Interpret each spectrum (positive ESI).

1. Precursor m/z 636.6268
main peaks, above 20% of base peak: 250.2523 [C17H32N+], 264.2678 [C18H34N+], 278.2835 [C19H36N+], 618.6169 [C41H80NO2+ loss of H2O]. other peaks, below 20%: 56.0501, 67.0547, 79.0545, 81.0704, 82.0656 [C5H8N+], 93.0701, 95.0860, 238.2525, 252.2680 [C17H34N+], 268.2632, 282.2785 [C18H36NO+], 600.6053.
Annotation: Head-group and chain ions give ceramide: Cer 18:1;O2/23:0, C41H81NO3, [M+H]+. RT 14.7 min.

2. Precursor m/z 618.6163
main peaks, above 20% of base peak: 250.2522 [C17H32N+], 264.2677 [C18H34N+], 618.6166 [C41H80NO2+ (precursor)]. other peaks, below 20%: 67.0547, 81.0703, 82.0655 [C5H8N+], 93.0701, 95.0858, 252.2678 [C17H34N+], 268.2623, 278.2834 [C19H36N+], 282.2782 [C18H36NO+], 600.6058 [C41H78NO+ loss of H2O].
Annotation: The ion is C41H80NO2+. Class: Sphingolipids. Confidence 1.00. RT 14.7 min.

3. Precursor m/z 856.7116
main peaks, above 20% of base peak: 184.0728 [C5H15NO4P+]. other peaks, below 20%: 60.0814, 86.0968 [C5H12N+], 124.9997 [C2H6O4P+], 856.7134 [C50H99NO7P+ (precursor)].
Annotation: ether phosphatidylcholine; PC O-42:2; C50H98NO7P; [M+H]+. RT 14.7 min.

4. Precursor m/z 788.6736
main peaks, above 20% of base peak: 81.0703 [C6H9+], 95.0858 [C7H11+], 184.0728 [C9H12O4+•], 491.4080 [C31H55O4+]. other peaks, below 20%: 67.0548 [C5H7+], 69.0705 [C5H9+], 71.0861 [C5H11+], 79.0547 [C6H7+], 83.0858 [C6H11+], 85.1013 [C6H13+], 86.0967 [C5H12N+], 93.0701 [C7H9+], 107.0855 [C8H11+], 109.1011 [C8H13+], 121.1010 [C9H13+], 124.9995, 185.0762, 599.5012.
Annotation: Precursor ion composition C49H90NO6+; no structure assigned. RT 14.7 min.

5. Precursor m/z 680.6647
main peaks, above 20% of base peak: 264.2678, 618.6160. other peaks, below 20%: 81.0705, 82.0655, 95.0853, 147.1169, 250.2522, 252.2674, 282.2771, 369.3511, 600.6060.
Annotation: No annotation. RT 14.8 min.

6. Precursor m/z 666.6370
main peaks, above 20% of base peak: 264.2679 [C18H34N+], 648.6278 [C42H82NO3+ loss of H2O]. other peaks, below 20%: 56.0503, 67.0549, 81.0703, 82.0655, 95.0860, 109.1014, 135.1156, 252.2681 [C17H34N+], 282.2783 [C18H36NO+], 618.6131, 630.6166 [C42H80NO2+ loss of 2 H2O].
Annotation: [M+H]+ of C42H83NO4. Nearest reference: Cer 42:1;O3; the fit is partial. Only the total of carbons and double bonds is known. (ceramide). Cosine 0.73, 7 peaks. RT 14.8 min.

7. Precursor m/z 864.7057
main peaks, above 20% of base peak: 67.0547 [C5H7+], 79.0547 [C6H7+], 81.0703 [C6H9+], 91.0546 [C7H7+], 93.0701 [C7H9+], 95.0858 [C7H11+], 105.0700 [C8H9+], 107.0858 [C8H11+], 109.1010 [C8H13+], 119.0855 [C9H11+], 121.1012 [C9H13+], 133.1011 [C10H13+], 543.4434, 545.4573 [C35H61O4+], 567.4392 [C37H59O4+], 597.4874 [C39H65O4+], 599.5037 [C39H67O4+], 864.6942.
Annotation: The ion is C55H94NO6+. Class: Glycerolipids. Confidence 0.98. RT 14.8 min.

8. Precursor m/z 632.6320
main peaks, above 20% of base peak: 264.2678 [C18H34N+], 278.2834 [C19H36N+], 632.6325 [C42H82NO2+ (precursor)]. other peaks, below 20%: 56.0501, 67.0547, 79.0546, 81.0704, 82.0656 [C5H8N+], 93.0701, 95.0858, 96.0810, 252.2678 [C17H34N+], 266.2836 [C18H36N+], 282.2783 [C18H36NO+], 296.2936, 614.6221 [C42H80NO+ loss of H2O].
Annotation: The ion is C42H82NO2+. Class: Sphingolipids. Confidence 1.00. RT 14.8 min.

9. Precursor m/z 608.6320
main peaks, above 20% of base peak: 268.2991 [C18H38N+], 340.3565 [C22H46NO+], 608.6397 [C40H82NO2+ (precursor)]. other peaks, below 20%: 57.0706 [C4H9+], 69.0705 [C5H9+], 71.0861 [C5H11+], 83.0860 [C6H11+], 97.1014 [C7H13+], 286.3098 [C18H40NO+], 590.6234 [C40H80NO+ loss of H2O].
Annotation: Likely formula C40H81NO2 ([M+H]+, ion C40H82NO2+). Confidence 0.86. RT 14.9 min.
Chance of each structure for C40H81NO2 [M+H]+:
N-[(2S,3R)-3-hydroxyoctadecan-2-yl]docosanamide, CCCCCCCCCCCCCCCCCCCCCC(=O)NC(C)C(O)CCCCCCCCCCCCCCC, p=30%
something else, p=70%

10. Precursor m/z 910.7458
main peaks, above 20% of base peak: 67.0547 [C5H7+], 81.0702 [C6H9+], 95.0857 [C7H11+], 599.5019 [C39H67O4+]. other peaks, below 20%: 69.0704 [C5H9+], 79.0546 [C6H7+], 91.0546 [C7H7+], 93.0701 [C7H9+], 107.0856 [C8H11+], 109.1012 [C8H13+], 119.0854 [C9H11+], 121.1010 [C9H13+], 123.1168 [C9H15+], 133.1008 [C10H13+], 135.1165 [C10H15+], 184.0727, 263.2353, 613.4823 [C39H65O5+].
Annotation: Best ion formula, uncertain: C57H100NO7+. RT 14.9 min.

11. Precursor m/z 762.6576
main peaks, above 20% of base peak: 57.0705 [C4H9+], 67.0548 [C5H7+], 69.0703 [C5H9+], 81.0702 [C6H9+], 83.0857 [C6H11+], 93.0702 [C7H9+], 95.0857 [C7H11+], 97.1015 [C7H13+], 109.1011 [C8H13+], 135.1167 [C10H15+], 463.3763, 465.3914, 489.3917, 575.5015 [C37H67O4+], 603.5323. other peaks, below 20%: 55.0548 [C4H7+], 71.0860 [C5H11+], 121.1007 [C9H13+].
Annotation: triacylglycerol; TG 44:3; C47H84O6; [M+NH4]+. RT 14.9 min.

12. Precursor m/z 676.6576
main peaks, above 20% of base peak: 82.0655 [C5H8N+], 262.2520 [C18H32N+], 264.2676, 290.2836 [C20H36N+], 292.2987, 658.6465. other peaks, below 20%: 67.0547, 69.0700, 81.0703 [C6H9+], 93.0700 [C7H9+], 95.0854 [C7H11+], 190.0569, 252.2665, 280.2644 [C18H34NO+], 280.2986, 282.2783, 310.3084, 640.6364.
Annotation: [M+H]+ of Cer 44:2;O2, C44H85NO3 (rule-based lipid annotation). RT 14.9 min.

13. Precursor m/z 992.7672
main peaks, above 20% of base peak: 79.0546 [C6H7+], 81.0703 [C6H9+], 91.0545 [C7H7+], 93.0702 [C7H9+], 95.0858 [C7H11+], 105.0700 [C8H9+], 107.0855 [C8H11+], 117.0697 [C9H9+], 119.0855 [C9H11+], 131.0854 [C10H11+], 184.0733, 647.5016 [C43H67O4+]. other peaks, below 20%: 109.1015 [C8H13+], 121.1012 [C9H13+], 133.1011 [C10H13+], 145.1004 [C11H13+], 147.1163 [C11H15+], 671.5047 [C45H67O4+].
Annotation: [M+NH4]+ of TG 62:14, C65H98O6 (rule-based lipid annotation). RT 15.0 min.

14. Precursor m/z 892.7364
main peaks, above 20% of base peak: 67.0548 [C5H7+], 79.0546 [C6H7+], 81.0703 [C6H9+], 91.0545 [C7H7+], 93.0701 [C7H9+], 95.0858 [C7H11+], 105.0699 [C8H9+], 107.0857 [C8H11+], 109.1012 [C8H13+], 119.0854 [C9H11+], 121.1010 [C9H13+], 595.4703 [C39H63O4+], 597.4863 [C39H65O4+], 599.5028 [C39H67O4+]. other peaks, below 20%: 133.1010 [C10H13+], 135.1165 [C10H15+], 161.1320 [C12H17+], 261.2208 [C18H29O+].
Annotation: triacylglycerol; TG 54:8; C57H94O6; [M+NH4]+. RT 15.0 min.

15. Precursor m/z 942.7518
main peaks, above 20% of base peak: 67.0548 [C5H7+], 79.0546 [C6H7+], 81.0703 [C6H9+], 91.0545 [C7H7+], 93.0702 [C7H9+], 95.0858 [C7H11+], 105.0700 [C8H9+], 107.0857 [C8H11+], 117.0699 [C9H9+], 119.0854 [C9H11+], 121.1011 [C9H13+], 131.0853 [C10H11+], 133.1009 [C10H13+], 145.1008 [C11H13+], 337.2726 [C21H37O3+], 597.4857 [C39H65O4+], 621.4865 [C41H65O4+], 623.5017 [C41H67O4+].
Annotation: triacylglycerol; TG 58:11; C61H96O6; [M+NH4]+. RT 15.0 min.

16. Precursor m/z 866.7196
main peaks, above 20% of base peak: 67.0548 [C5H7+], 69.0704 [C5H9+], 79.0547 [C6H7+], 81.0703 [C6H9+], 83.0860 [C6H11+], 91.0545 [C7H7+], 93.0702 [C7H9+], 95.0858 [C7H11+], 105.0700 [C8H9+], 107.0857 [C8H11+], 109.1012 [C8H13+], 121.1012 [C9H13+], 135.1165 [C10H15+], 569.4556 [C37H61O4+], 571.4712 [C37H63O4+], 573.4868 [C37H65O4+], 595.4708 [C39H63O4+], 599.5014 [C39H67O4+].
Annotation: triacylglycerol; TG 52:7; C55H92O6; [M+NH4]+. RT 15.0 min.

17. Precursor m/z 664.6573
main peaks, above 20% of base peak: 278.2835 [C19H36N+], 646.6484 [C43H84NO2+ loss of H2O]. other peaks, below 20%: 67.0548, 82.0656 [C5H8N+], 95.0859, 264.2677 [C18H34N+], 266.2836 [C18H36N+], 296.2938 [C19H38NO+], 628.6357.
Annotation: Likely formula C43H85NO3 ([M+H]+, ion C43H86NO3+). Class: Sphingolipids. Confidence 0.98. RT 15.0 min.

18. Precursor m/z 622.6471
main peaks, above 20% of base peak: 268.2990 [C18H38N+], 354.3716, 622.6478 [C41H84NO2+ (precursor)]. other peaks, below 20%: 57.0704, 69.0704 [C5H9+], 71.0860, 83.0860 [C6H11+], 97.1019 [C7H13+], 254.2841, 286.3099 [C18H40NO+], 604.6368.
Annotation: Likely formula C41H83NO2 ([M+H]+, ion C41H84NO2+). Class: Fatty Acyls. Confidence 0.98. RT 15.0 min.
Chance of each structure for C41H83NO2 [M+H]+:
CCCCCCCCCCCCCCCCCCCCCCC(=O)NC(C)C(O)CCCCCCCCCCCCCCC (in silico), p=19%
something else, p=81%

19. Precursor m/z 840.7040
main peaks, above 20% of base peak: 67.0547 [C5H7+], 69.0704 [C5H9+], 79.0546 [C6H7+], 81.0703 [C6H9+], 83.0860 [C6H11+], 91.0545 [C7H7+], 93.0702 [C7H9+], 95.0858 [C7H11+], 107.0858 [C8H11+], 109.1014 [C8H13+], 121.1010 [C9H13+], 135.1164 [C10H15+], 292.2982, 519.4390 [C33H59O4+], 521.4559 [C33H61O4+], 543.4389 [C35H59O4+], 573.4855, 599.5023 [C39H67O4+].
Annotation: The ion is C53H94NO6+. Class: Glycerolipids. Confidence 0.99. RT 15.0 min.

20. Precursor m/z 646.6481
main peaks, above 20% of base peak: 278.2834 [C19H36N+], 646.6482 [C43H84NO2+ (precursor)]. other peaks, below 20%: 81.0703, 82.0655 [C5H8N+], 95.0858, 264.2677 [C18H34N+], 266.2835 [C18H36N+], 296.2939 [C19H38NO+], 628.6376 [C43H82NO+ loss of H2O].
Annotation: The ion is C43H84NO2+. Class: Sphingolipids. Confidence 0.99. RT 15.1 min.

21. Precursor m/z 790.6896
main peaks, above 20% of base peak: 57.0705 [C4H9+], 67.0548 [C5H7+], 69.0704 [C5H9+], 81.0703 [C6H9+], 83.0859 [C6H11+], 95.0858 [C7H11+], 109.1012 [C8H13+], 121.1011 [C9H13+], 491.4086 [C31H55O4+], 493.4240 [C31H57O4+], 519.4394 [C33H59O4+], 573.4863 [C37H65O4+]. other peaks, below 20%: 71.0861 [C5H11+], 79.0547 [C6H7+], 93.0701 [C7H9+], 97.1014 [C7H13+], 135.1163 [C10H15+], 601.5180 [C39H69O4+].
Annotation: Lipid: TG 46:3 (C49H88O6, [M+NH4]+). Only the total of carbons and double bonds is known. RT 15.1 min.

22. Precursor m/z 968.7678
main peaks, above 20% of base peak: 67.0548 [C5H7+], 79.0547 [C6H7+], 81.0703 [C6H9+], 91.0545 [C7H7+], 93.0702 [C7H9+], 95.0857 [C7H11+], 105.0700 [C8H9+], 107.0856 [C8H11+], 109.1012 [C8H13+], 117.0698 [C9H9+], 119.0854 [C9H11+], 121.1011 [C9H13+], 131.0853 [C10H11+], 133.1009 [C10H13+], 203.1788 [C15H23+], 337.2728 [C21H37O3+], 623.5017 [C41H67O4+], 647.5013 [C43H67O4+].
Annotation: Level 3: TG 60:12 | C63H98O6 | [M+NH4]+. RT 15.1 min.

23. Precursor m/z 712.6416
main peaks, above 20% of base peak: 57.0705 [C4H9+], 71.0861 [C5H11+], 81.0703 [C6H9+], 85.1015 [C6H13+], 95.0858 [C7H11+], 109.1012 [C8H13+], 439.3774 [C27H51O4+], 467.4089 [C29H55O4+], 495.4397 [C31H59O4+], 523.4711 [C33H63O4+]. other peaks, below 20%: 67.0548 [C5H7+], 69.0706 [C5H9+], 83.0861 [C6H11+], 97.1014 [C7H13+], 123.1167 [C9H15+], 155.1427 [C10H19O+], 411.3469 [C25H47O4+], 551.5026 [C35H67O4+].
Annotation: Lipid: TG 40:0 (C43H82O6, [M+NH4]+). RT 15.1 min.

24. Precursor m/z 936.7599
main peaks, above 20% of base peak: 81.0702 [C6H9+], 95.0859 [C7H11+], 625.5179 [C41H69O4+]. other peaks, below 20%: 67.0548 [C5H7+], 69.0705 [C5H9+], 79.0547 [C6H7+], 83.0858 [C6H11+], 91.0545 [C7H7+], 93.0700 [C7H9+], 105.0701 [C8H9+], 107.0854 [C8H11+], 109.1012 [C8H13+], 119.0855 [C9H11+], 121.1014 [C9H13+], 133.1009 [C10H13+], 135.1168 [C10H15+], 339.2884 [C21H39O3+], 615.4965 [C39H67O5+].
Annotation: Level 4: C59H98O7 | [M+NH4]+. RT 15.1 min.

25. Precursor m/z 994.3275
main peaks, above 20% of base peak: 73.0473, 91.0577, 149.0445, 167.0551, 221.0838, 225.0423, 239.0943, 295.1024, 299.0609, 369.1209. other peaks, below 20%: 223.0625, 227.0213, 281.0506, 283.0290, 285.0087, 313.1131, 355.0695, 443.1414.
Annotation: No annotation. RT 15.2 min.

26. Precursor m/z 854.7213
main peaks, above 20% of base peak: 67.0548 [C5H7+], 79.0547 [C6H7+], 81.0703 [C6H9+], 93.0702 [C7H9+], 95.0858 [C7H11+], 109.1014 [C8H13+], 557.4567 [C36H61O4+], 597.4866 [C39H65O4+], 599.5021 [C39H67O4+]. other peaks, below 20%: 69.0704 [C5H9+], 91.0547 [C7H7+], 107.0855 [C8H11+], 121.1011 [C9H13+], 123.1168 [C9H15+], 221.1889, 337.2719, 559.4698, 561.4836.
Annotation: Level 3: TG 51:6 | C54H92O6 | [M+NH4]+. Only the total of carbons and double bonds is known. RT 15.2 min.

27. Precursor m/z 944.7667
main peaks, above 20% of base peak: 67.0548 [C5H7+], 79.0547 [C6H7+], 81.0703 [C6H9+], 91.0545 [C7H7+], 93.0702 [C7H9+], 95.0858 [C7H11+], 599.5021 [C39H67O4+], 647.5018 [C43H67O4+]. other peaks, below 20%: 69.0704 [C5H9+], 105.0700 [C8H9+], 107.0857 [C8H11+], 109.1012 [C8H13+], 119.0854 [C9H11+], 121.1011 [C9H13+], 131.0853 [C10H11+], 133.1010 [C10H13+], 311.2350, 337.2730 [C21H37O3+].
Annotation: [M+NH4]+ of TG 58:10, C61H98O6 (rule-based lipid annotation). RT 15.2 min.

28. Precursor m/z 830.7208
main peaks, above 20% of base peak: 67.0548 [C5H7+], 69.0704 [C5H9+], 81.0703 [C6H9+], 93.0702 [C7H9+], 95.0858 [C7H11+], 109.1013 [C8H13+], 121.1010 [C9H13+], 184.0732, 533.4557 [C34H61O4+], 559.4724 [C36H63O4+], 599.5011. other peaks, below 20%: 79.0546 [C6H7+], 83.0859 [C6H11+], 97.1014 [C7H13+], 123.1168 [C9H15+], 135.1163 [C10H15+], 573.4846, 587.5049 [C38H67O4+].
Annotation: Lipid: TG 49:4 (C52H92O6, [M+NH4]+). Only the total of carbons and double bonds is known. RT 15.3 min.

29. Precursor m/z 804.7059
main peaks, above 20% of base peak: 67.0548 [C5H7+], 69.0704 [C5H9+], 81.0703 [C6H9+], 83.0859 [C6H11+], 95.0858 [C7H11+], 109.1012 [C8H13+], 505.4241 [C32H57O4+], 507.4394 [C32H59O4+], 519.4400 [C33H59O4+], 533.4559 [C34H61O4+], 587.5027 [C38H67O4+]. other peaks, below 20%: 57.0705 [C4H9+], 71.0859 [C5H11+], 93.0699 [C7H9+], 97.1012 [C7H13+], 121.1012 [C9H13+], 135.1165 [C10H15+], 573.4888 [C37H65O4+].
Annotation: [M+NH4]+ of TG 47:3, C50H90O6 (rule-based lipid annotation). RT 15.3 min.

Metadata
Sample origin: Homo sapiens
MS platform: Q-Exactive HF
Run details: treatment: after mindfulness training; time: after training
Title: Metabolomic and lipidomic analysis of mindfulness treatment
